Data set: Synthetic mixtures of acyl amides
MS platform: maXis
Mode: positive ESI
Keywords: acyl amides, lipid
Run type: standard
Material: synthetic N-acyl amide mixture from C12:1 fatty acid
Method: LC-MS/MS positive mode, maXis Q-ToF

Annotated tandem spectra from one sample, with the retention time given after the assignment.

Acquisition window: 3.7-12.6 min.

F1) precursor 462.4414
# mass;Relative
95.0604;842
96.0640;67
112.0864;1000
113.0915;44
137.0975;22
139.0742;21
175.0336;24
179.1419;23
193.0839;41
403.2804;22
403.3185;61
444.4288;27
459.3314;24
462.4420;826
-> Ion C29H56N3O+, likely [M+H]+ of C29H55N3O; structure open. Likely class: Fatty Acyls. Retention 8.6 min.
Chance of each structure for C29H55N3O [M+H]+: histamine-C24:0, CCCCCCCCCCCCCCCCCCCCCCCC(=O)NCCc1ncc[nH]1, p=17% | none of these, p=83%
Peak assignments: 95.0604 C5H7N2+ | 112.0864 C5H10N3+ | 462.4420 C29H56N3O+ (precursor)

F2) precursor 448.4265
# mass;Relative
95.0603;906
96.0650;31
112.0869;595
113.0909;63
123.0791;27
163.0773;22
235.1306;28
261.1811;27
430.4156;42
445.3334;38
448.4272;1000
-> Ion C28H54N3O+, likely [M+H]+ of C28H53N3O; structure open. Likely class: Fatty Acyls. Retention 8.4 min.
Chance of each structure for C28H53N3O [M+H]+: histamine-C23:0, CCCCCCCCCCCCCCCCCCCCCCC(=O)NCCc1ncc[nH]1, p=10% | none of these, p=90%
Peak assignments: 95.0603 C5H7N2+ | 112.0869 C5H10N3+ | 430.4156 C28H52N3+ (H2O lost) | 448.4272 C28H54N3O+ (precursor)

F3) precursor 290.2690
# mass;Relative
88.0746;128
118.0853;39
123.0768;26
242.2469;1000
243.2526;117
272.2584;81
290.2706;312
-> Ion C16H36NO3+, likely [M+H]+ of C16H35NO3; structure open. Likely class: Organonitrogen compounds. Retention 5.6 min.
Chance of each structure for C16H35NO3 [M+H]+: N,N-bis(2-hydroxyethyl)dodecan-1-amine oxide, CCCCCCCCCCCC[N+]([O-])(CCO)CCO, p=46% | none of these, p=54%
Peak assignments: 88.0746 C4H10NO+ | 242.2469 C15H32NO+ (CH4O2 lost) | 272.2584 C16H34NO2+ (H2O lost) | 290.2706 C16H36NO3+ (precursor)

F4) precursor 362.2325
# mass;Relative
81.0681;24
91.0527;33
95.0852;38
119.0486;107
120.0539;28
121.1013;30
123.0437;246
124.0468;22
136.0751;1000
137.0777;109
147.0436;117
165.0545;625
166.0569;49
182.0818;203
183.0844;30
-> Ion C21H32NO4+, likely [M+H]+ of C21H31NO4; structure open. Likely class: Carboxylic acids and derivatives. Retention 6.4 min.
Peak assignments: 119.0486 C8H7O+ | 136.0751 C8H10NO+ | 147.0436 C9H7O2+ | 165.0545 C9H9O3+ | 182.0818 C9H12NO3+

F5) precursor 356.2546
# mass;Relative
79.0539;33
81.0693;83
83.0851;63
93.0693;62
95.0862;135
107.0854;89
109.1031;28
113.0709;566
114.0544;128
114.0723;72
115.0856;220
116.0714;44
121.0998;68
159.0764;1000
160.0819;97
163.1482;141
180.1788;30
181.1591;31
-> FA 12:1 amide of citrulline, C18H33N3O4, [M+H]+ (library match). (N-acyl amide). Retention 5.7 min.
Peak assignments: 79.0539 C6H7+ | 81.0693 C6H9+ | 83.0851 C6H11+ | 93.0693 C7H9+ | 95.0862 C7H11+ | 107.0854 C8H11+ | 113.0709 C5H9N2O+ | 114.0544 C5H8NO2+ | 115.0856 C5H11N2O+ | 159.0764 C6H11N2O3+ | 163.1482 C12H19+ | 181.1591 C12H21O+

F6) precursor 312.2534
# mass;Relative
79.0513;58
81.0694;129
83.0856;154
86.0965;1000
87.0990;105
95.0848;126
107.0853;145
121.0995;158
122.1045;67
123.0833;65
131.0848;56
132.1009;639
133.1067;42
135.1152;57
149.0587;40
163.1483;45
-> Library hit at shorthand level: FA 12:1 amide of leucine | C18H33NO3 | [M+H]+. Class: N-acyl amide. Retention 7.2 min.
Peak assignments: 81.0694 C6H9+ | 83.0856 C6H11+ | 86.0965 C5H12N+ | 95.0848 C7H11+ | 107.0853 C8H11+ | 131.0848 C10H11+ | 132.1009 C6H14NO2+ | 149.0587 C9H9O2+ | 163.1483 C12H19+

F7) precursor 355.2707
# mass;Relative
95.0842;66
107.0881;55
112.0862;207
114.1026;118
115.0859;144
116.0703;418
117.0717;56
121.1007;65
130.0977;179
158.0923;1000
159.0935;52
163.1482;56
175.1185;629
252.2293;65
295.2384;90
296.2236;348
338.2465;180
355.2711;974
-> Ion C18H35N4O3+, likely [M+H]+ of C18H34N4O3; structure open. Likely class: Carboxylic acids and derivatives. Retention 5.2 min.
Peak assignments: 112.0862 C5H10N3+ | 114.1026 C5H12N3+ | 115.0859 C5H11N2O+ | 116.0703 C5H10NO2+ | 121.1007 C9H13+ | 130.0977 C5H12N3O+ | 158.0923 C6H12N3O2+ | 163.1482 C12H19+ | 175.1185 C6H15N4O2+ | 295.2384 C17H31N2O2+ (CH4N2O lost) | 355.2711 C18H35N4O3+ (precursor)

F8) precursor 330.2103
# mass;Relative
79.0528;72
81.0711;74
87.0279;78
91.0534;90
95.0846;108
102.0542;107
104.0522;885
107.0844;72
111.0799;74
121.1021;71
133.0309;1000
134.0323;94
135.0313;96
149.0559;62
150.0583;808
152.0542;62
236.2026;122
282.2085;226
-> FA 12:1 amide of methionine, C17H31NO3S, [M+H]+ (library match). Class: N-acyl amide. Retention 6.8 min.
Peak assignments: 95.0846 C7H11+ | 102.0542 C4H8NO2+ | 104.0522 C4H10NS+ | 107.0844 C8H11+ | 133.0309 C5H9O2S+ | 150.0583 C5H12NO2S+

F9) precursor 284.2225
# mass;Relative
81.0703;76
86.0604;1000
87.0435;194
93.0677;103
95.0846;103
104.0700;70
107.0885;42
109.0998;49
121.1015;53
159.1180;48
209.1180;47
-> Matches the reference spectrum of FA 12:1 amide of gamma-aminobutyric acid: C16H29NO3, ion [M+H]+. The chain is known only by its carbons and double bonds. Belongs to N-acyl amide. Retention 6.3 min.
Peak assignments: 81.0703 C6H9+ | 86.0604 C4H8NO+ | 87.0435 C4H7O2+ | 95.0846 C7H11+ | 104.0700 C4H10NO2+ | 121.1015 C9H13+

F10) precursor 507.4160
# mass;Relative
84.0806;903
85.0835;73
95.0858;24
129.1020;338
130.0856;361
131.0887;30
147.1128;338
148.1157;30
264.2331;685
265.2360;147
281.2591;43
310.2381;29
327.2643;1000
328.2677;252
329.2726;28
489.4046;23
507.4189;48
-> Ion C30H55N2O4+, likely [M+H]+ of C30H54N2O4; structure open. Likely class: Carboxylic acids and derivatives. Retention 8.3 min.
Chance of each structure for C30H54N2O4 [M+H]+: 2,6-bis[[(Z)-dodec-5-enoyl]amino]hexanoic acid, CCCCCCC=CCCCC(=O)NC(CCCCN=C(O)CCCC=CCCCCCC)C(=O)O, p=46% | none of these, p=54%
Peak assignments: 84.0806 C5H10N+ | 129.1020 C6H13N2O+ | 130.0856 C6H12NO2+ | 147.1128 C6H15N2O2+ | 281.2591 C17H33N2O+ | 327.2643 C18H35N2O3+ | 507.4189 C30H55N2O4+ (precursor)

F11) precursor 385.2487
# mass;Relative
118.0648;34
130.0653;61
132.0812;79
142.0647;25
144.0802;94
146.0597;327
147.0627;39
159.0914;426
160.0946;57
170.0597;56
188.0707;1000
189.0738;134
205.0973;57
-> Ion C23H33N2O3+, likely [M+H]+ of C23H32N2O3; structure open. Retention 7.0 min.
Peak assignments: 130.0653 C9H8N+ | 132.0812 C9H10N+ | 144.0802 C10H10N+ | 146.0597 C9H8NO+ | 159.0914 C10H11N2+ | 170.0597 C11H8NO+ | 188.0707 C11H10NO2+ | 205.0973 C11H13N2O2+

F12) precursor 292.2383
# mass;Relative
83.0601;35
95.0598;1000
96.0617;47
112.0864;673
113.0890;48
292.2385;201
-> Ion C17H30N3O+, likely [M+H]+ of C17H29N3O; structure open. Likely class: Fatty Acyls. Retention 5.2 min.
Peak assignments: 95.0598 C5H7N2+ | 112.0864 C5H10N3+ | 292.2385 C17H30N3O+ (precursor)

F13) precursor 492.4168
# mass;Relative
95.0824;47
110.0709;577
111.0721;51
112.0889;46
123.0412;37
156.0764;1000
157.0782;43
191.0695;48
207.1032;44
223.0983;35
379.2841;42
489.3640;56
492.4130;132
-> CCCCCCCCCCCCCCCCCCCCCCC(=O)NC(Cc1ncc[nH]1)C(=O)O or a close isomer (C29H53N3O3, [M+H]+). Likely class: Carboxylic acids and derivatives. Retention 8.3 min.
Chance of each structure for C29H53N3O3 [M+H]+: CCCCCCCCCCCCCCCCCCCCCCC(=O)NC(Cc1ncc[nH]1)C(=O)O, p=36% | 3-(1H-imidazol-5-yl)-2-(tricosanoylamino)propanoic acid, CCCCCCCCCCCCCCCCCCCCCCC(=O)NC(Cc1cnc[nH]1)C(=O)O (in silico), p=4% | none of these, p=60%
Peak assignments: 110.0709 C5H8N3+ | 156.0764 C6H10N3O2+ | 191.0695 C11H11O3+ | 492.4130 C29H54N3O3+ (precursor)
